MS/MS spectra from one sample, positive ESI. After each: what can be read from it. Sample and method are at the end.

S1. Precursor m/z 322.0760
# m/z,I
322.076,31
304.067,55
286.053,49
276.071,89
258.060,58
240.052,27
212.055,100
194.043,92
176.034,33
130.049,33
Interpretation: Ion formula C11H16NO10+; adduct and structure open. Class: Carboxylic acids and derivatives. Observed at 35 s.
Assigned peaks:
130.049 = C5H8NO3+
176.034 = C9H6NO3+
194.043 = C9H8NO4+
212.055 = C9H10NO5+
258.060 = C10H12NO7+ (loss of CH2O2 + H2O)
276.071 = C10H14NO8+ (loss of CH2O2)
304.067 = C11H14NO9+ (loss of H2O)
322.076 = precursor

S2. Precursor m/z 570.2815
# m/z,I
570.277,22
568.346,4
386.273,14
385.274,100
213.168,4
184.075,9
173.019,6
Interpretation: Ion formula C28H45NO9P+; adduct and structure open. Class: Glycerophospholipids. Observed at 236 s.
Assigned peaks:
184.075 = C12H10NO+
385.274 = C25H37O3+
570.277 = precursor

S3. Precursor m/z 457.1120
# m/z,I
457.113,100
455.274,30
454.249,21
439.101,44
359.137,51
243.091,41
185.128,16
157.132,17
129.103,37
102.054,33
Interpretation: C17H19FKN8O4+ fits the precursor and fragments; [M+K]+ of C17H19FN8O4. Structure not assigned. Observed at 114 s.
Assigned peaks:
129.103 = C6H13N2O+
185.128 = C9H17N2O2+
359.137 = C15H16FN8O2+ (loss of C2H3KO2)
439.101 = C17H17FKN8O3+ (loss of H2O)
457.113 = precursor

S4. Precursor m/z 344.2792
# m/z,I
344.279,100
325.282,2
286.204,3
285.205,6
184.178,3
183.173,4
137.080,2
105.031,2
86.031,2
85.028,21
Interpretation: Ion formula C19H38NO4+; adduct and structure open. Class: Fatty Acyls. Observed at 196 s.
Assigned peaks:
85.028 = C4H5O2+
137.080 = C5H13O4+
183.173 = C12H23O+
285.205 = C16H29O4+ (loss of C3H9N)
344.279 = precursor

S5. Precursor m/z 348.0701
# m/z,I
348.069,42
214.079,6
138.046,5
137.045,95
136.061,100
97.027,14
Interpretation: adenosine 5'-monophosphate, Nc1ncnc2c1ncn2C1OC(COP(=O)(O)O)C(O)C1O or a close isomer (C10H14N5O7P, [M+H]+). Observed at 31 s.
Assigned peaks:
97.027 = C5H5O2+
137.045 = C5H5N4O+
348.069 = precursor
Candidates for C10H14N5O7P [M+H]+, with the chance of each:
adenosine 5'-monophosphate, Nc1ncnc2c1ncn2C1OC(COP(=O)(O)O)C(O)C1O 0.48
3'-AMP, Nc1ncnc2c1ncn2C1OC(CO)C(OP(=O)(O)O)C1O 0.11
2'-Adenylic acid, Nc1ncnc2c1ncn2C1OC(CO)C(O)C1OP(=O)(O)O 0.08
7-(5-O-phosphono-ribofuranosyl)-7H-purin-2-amine, N=c1nc2ncn(C3OC(COP(=O)(O)O)C(O)C3O)c2c[nH]1 0.07
9-(5-O-phosphono-ribofuranosyl)-9H-purin-2-amine, Nc1ncc2ncn(C3OC(COP(=O)(O)O)C(O)C3O)c2n1 0.04
none of these 0.22

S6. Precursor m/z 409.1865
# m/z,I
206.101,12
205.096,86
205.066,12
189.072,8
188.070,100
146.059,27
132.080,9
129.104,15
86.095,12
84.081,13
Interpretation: Ion formula C22H25N4O4+; adduct and structure open. Observed at 106 s.
Assigned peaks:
84.081 = C5H10N+
86.095 = C5H12N+
132.080 = C9H10N+
146.059 = C9H8NO+
188.070 = C11H10NO2+
205.096 = C11H13N2O2+

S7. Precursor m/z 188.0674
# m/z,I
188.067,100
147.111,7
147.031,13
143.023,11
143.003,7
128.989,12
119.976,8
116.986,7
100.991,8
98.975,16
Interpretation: Not annotated. Observed at 72 s.

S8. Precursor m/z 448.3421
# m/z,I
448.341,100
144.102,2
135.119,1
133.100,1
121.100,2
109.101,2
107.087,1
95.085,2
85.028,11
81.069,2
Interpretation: Ion formula C27H46NO4+; adduct and structure open. Class: Fatty Acyls. Observed at 265 s.
Assigned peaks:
81.069 = C6H9+
85.028 = C4H5O2+
95.085 = C7H11+
109.101 = C8H13+
121.100 = C9H13+
133.100 = C10H13+
144.102 = C7H14NO2+
448.341 = precursor

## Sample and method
Sample origin: Mus musculus
Mass spectrometer: maXis
This injection: health: autism spectrum disorder model
Project: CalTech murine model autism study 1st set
